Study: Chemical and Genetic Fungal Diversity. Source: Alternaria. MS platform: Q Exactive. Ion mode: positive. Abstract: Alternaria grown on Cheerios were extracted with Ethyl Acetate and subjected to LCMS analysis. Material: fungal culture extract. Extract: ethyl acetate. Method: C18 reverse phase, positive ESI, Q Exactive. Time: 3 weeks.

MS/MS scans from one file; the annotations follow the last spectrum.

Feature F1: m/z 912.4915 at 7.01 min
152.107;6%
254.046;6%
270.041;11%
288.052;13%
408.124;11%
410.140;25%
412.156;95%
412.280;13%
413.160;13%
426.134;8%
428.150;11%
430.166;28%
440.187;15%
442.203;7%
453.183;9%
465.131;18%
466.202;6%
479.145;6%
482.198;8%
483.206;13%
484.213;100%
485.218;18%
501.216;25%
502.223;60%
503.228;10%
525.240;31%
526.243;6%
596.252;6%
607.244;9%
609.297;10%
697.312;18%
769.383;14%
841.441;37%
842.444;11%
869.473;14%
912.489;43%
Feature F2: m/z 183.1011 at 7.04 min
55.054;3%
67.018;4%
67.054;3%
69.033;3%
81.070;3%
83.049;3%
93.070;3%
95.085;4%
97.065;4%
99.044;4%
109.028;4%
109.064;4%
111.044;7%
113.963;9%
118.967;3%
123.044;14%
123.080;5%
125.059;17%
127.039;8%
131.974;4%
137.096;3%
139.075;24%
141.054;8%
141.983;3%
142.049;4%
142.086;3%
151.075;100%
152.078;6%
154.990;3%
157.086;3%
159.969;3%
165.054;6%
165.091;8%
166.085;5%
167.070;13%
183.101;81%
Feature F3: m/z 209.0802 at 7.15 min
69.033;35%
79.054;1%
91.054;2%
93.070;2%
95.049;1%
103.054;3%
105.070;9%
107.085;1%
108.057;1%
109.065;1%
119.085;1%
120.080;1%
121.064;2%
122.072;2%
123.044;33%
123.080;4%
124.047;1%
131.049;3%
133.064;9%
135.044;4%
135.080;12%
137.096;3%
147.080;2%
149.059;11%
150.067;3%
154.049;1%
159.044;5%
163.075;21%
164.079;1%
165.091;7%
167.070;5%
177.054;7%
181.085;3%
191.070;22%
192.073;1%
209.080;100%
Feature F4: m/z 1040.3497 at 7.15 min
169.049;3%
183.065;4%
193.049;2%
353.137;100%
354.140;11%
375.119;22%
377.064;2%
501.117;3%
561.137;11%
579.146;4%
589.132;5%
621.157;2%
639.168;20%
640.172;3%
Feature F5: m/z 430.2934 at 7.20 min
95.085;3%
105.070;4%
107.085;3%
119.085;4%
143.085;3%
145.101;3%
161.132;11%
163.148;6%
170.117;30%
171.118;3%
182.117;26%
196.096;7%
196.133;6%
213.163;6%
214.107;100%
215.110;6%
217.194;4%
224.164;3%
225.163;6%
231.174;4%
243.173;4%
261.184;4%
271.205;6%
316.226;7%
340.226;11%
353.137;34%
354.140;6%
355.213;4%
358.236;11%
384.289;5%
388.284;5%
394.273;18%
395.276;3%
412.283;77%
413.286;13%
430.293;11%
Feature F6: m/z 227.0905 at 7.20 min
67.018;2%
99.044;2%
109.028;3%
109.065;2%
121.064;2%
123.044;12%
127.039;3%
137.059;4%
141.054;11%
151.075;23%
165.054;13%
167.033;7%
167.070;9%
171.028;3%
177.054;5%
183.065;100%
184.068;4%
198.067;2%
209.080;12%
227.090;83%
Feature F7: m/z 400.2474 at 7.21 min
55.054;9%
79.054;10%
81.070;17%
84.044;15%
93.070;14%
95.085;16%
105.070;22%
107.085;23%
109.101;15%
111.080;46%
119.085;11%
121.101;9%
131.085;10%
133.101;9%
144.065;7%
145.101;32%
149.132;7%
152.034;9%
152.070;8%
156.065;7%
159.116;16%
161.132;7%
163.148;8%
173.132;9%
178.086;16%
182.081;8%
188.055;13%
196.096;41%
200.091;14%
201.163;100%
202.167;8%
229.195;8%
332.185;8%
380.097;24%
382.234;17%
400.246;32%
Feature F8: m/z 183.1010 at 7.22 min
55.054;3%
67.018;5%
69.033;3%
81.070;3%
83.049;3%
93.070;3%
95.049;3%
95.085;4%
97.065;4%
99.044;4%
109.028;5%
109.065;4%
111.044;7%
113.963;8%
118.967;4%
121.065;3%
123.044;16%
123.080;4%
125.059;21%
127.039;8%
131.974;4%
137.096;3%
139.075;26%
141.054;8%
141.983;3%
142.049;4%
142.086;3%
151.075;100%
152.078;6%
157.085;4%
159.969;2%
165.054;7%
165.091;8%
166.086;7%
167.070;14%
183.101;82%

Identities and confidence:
F1 (912.4915): No annotation.
F2 (183.1011): Ion formula C10H15O3+; adduct and structure open.
Assigned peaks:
67.018: C4H3O+ loss of C6H12O2
95.085: C7H11+ loss of C3H4O3
97.065: C6H9O+ loss of C4H6O2
109.028: C6H5O2+ loss of C4H10O
111.044: C6H7O2+ loss of C4H8O
123.044: C7H7O2+ loss of C3H8O
123.080: C8H11O+ loss of C2H4O2
125.059: C7H9O2+ loss of C3H6O
127.039: C6H7O3+ loss of C4H8
139.075: C8H11O2+ loss of C2H4O
141.054: C7H9O3+ loss of C3H6
151.075: C9H11O2+ loss of CH4O
165.091: C10H13O2+ loss of H2O
167.070: C9H11O3+ loss of CH4
183.101: C10H15O3+ (precursor)
F3 (209.0802): Ion formula C11H13O4+; adduct and structure open.
Assigned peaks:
69.033: C4H5O+ loss of C7H8O3
91.054: C7H7+ loss of C4H6O4
93.070: C7H9+ loss of C4H4O4
103.054: C8H7+ loss of C3H6O4
105.070: C8H9+ loss of C3H4O4
107.085: C8H11+ loss of C3H2O4
109.065: C7H9O+ loss of C4H4O3
121.064: C8H9O+ loss of C3H4O3
123.044: C7H7O2+ loss of C4H6O2
123.080: C8H11O+ loss of C3H2O3
131.049: C9H7O+ loss of C2H6O3
133.064: C9H9O+ loss of C2H4O3
135.044: C8H7O2+ loss of C3H6O2
135.080: C9H11O+ loss of C2H2O3
137.096: C9H13O+ loss of C2O3
147.080: C10H11O+ loss of CH2O3
149.059: C9H9O2+ loss of C2H4O2
159.044: C10H7O2+ loss of CH6O2
163.075: C10H11O2+ loss of CH2O2
165.091: C10H13O2+ loss of CO2
167.070: C9H11O3+ loss of C2H2O
177.054: C10H9O3+ loss of CH4O
181.085: C10H13O3+ loss of CO
191.070: C11H11O3+ loss of H2O
209.080: C11H13O4+ (precursor)
F4 (1040.3497): Unassigned.
F5 (430.2934): C26H39NO4, [M+H]+, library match (level 2). SMILES C1C(C)CC2C=CC(C3(C)OC3C)C(C(=O)c3c(O)c(C(C)CC)n(C)c3O)C2C1C.
Assigned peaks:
95.085: C7H11+
105.070: C8H9+
107.085: C8H11+
119.085: C9H11+
143.085: C11H11+
145.101: C11H13+
161.132: C12H17+
163.148: C12H19+
170.117: C9H16NO2+
182.117: C10H16NO2+
196.096: C10H14NO3+
196.133: C11H18NO2+
213.163: C16H21+
214.107: C10H16NO4+
217.194: C16H25+
224.164: C13H22NO2+
225.163: C17H21+
231.174: C16H23O+ loss of C10H17NO3
243.173: C17H23O+ loss of C9H17NO3
261.184: C17H25O2+ loss of C9H15NO2
316.226: C20H30NO2+ loss of C6H10O2
340.226: C22H30NO2+ loss of C4H10O2
358.236: C22H32NO3+ loss of C4H8O
384.289: C25H38NO2+ loss of CH2O2
388.284: C24H38NO3+ loss of C2H2O
394.273: C26H36NO2+ loss of 2 H2O
412.283: C26H38NO3+ loss of H2O
430.293: C26H40NO4+ (precursor)
F6 (227.0905): Ion C11H15O5+, likely [M+H]+ of C11H14O5; structure open.
Possible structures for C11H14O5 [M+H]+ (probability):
pyrenocine B, COc1cc(=O)oc(C)c1C(=O)CC(C)O (0.21)
Isochlamydosporol, COc1cc(=O)oc2c1C(O)OC(C)C2C (0.09)
other (0.70)
Assigned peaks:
123.044: C7H7O2+ loss of C4H8O3
141.054: C7H9O3+ loss of C4H6O2
151.075: C9H11O2+ loss of C2H4O3
165.054: C9H9O3+ loss of C2H6O2
167.033: C8H7O4+ loss of C3H8O
167.070: C9H11O3+ loss of C2H4O2
177.054: C10H9O3+ loss of CH6O2
183.065: C9H11O4+ loss of C2H4O
209.080: C11H13O4+ loss of H2O
227.090: C11H15O5+ (precursor)
F7 (400.2474): Tentative: Altersetin (C24H33NO4, [M+H]+), CC=CC=CC1C=CC2CC(C)CCC2C1(C)C(O)=C1C(=O)C(C(C)O)N=C1O, or a close isomer. Ambiguous: CC=CC=CC1C=CC2CC(C)CCC2C1(C)C(=O)c1c(O)[nH]c(C(C)O)c1O fits too.
Assigned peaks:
79.054: C6H7+
81.070: C6H9+
84.044: C4H6NO+
93.070: C7H9+
95.085: C7H11+
105.070: C8H9+
107.085: C8H11+
109.101: C8H13+
119.085: C9H11+
121.101: C9H13+
131.085: C10H11+
133.101: C10H13+
145.101: C11H13+
152.034: C7H6NO3+
152.070: C8H10NO2+
156.065: C7H10NO3+
159.116: C12H15+
161.132: C12H17+
163.148: C12H19+
173.132: C13H17+
178.086: C10H12NO2+
182.081: C9H12NO3+
196.096: C10H14NO3+
201.163: C15H21+ loss of C9H13NO4
332.185: C19H26NO4+ loss of C5H8
400.246: C24H34NO4+ (precursor)
F8 (183.1010): Ion formula C10H15O3+; adduct and structure open.
Assigned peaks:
67.018: C4H3O+ loss of C6H12O2
95.085: C7H11+ loss of C3H4O3
97.065: C6H9O+ loss of C4H6O2
99.044: C5H7O2+ loss of C5H8O
109.028: C6H5O2+ loss of C4H10O
111.044: C6H7O2+ loss of C4H8O
123.044: C7H7O2+ loss of C3H8O
125.059: C7H9O2+ loss of C3H6O
127.039: C6H7O3+ loss of C4H8
139.075: C8H11O2+ loss of C2H4O
141.054: C7H9O3+ loss of C3H6
151.075: C9H11O2+ loss of CH4O
165.091: C10H13O2+ loss of H2O
167.070: C9H11O3+ loss of CH4
183.101: C10H15O3+ (precursor)
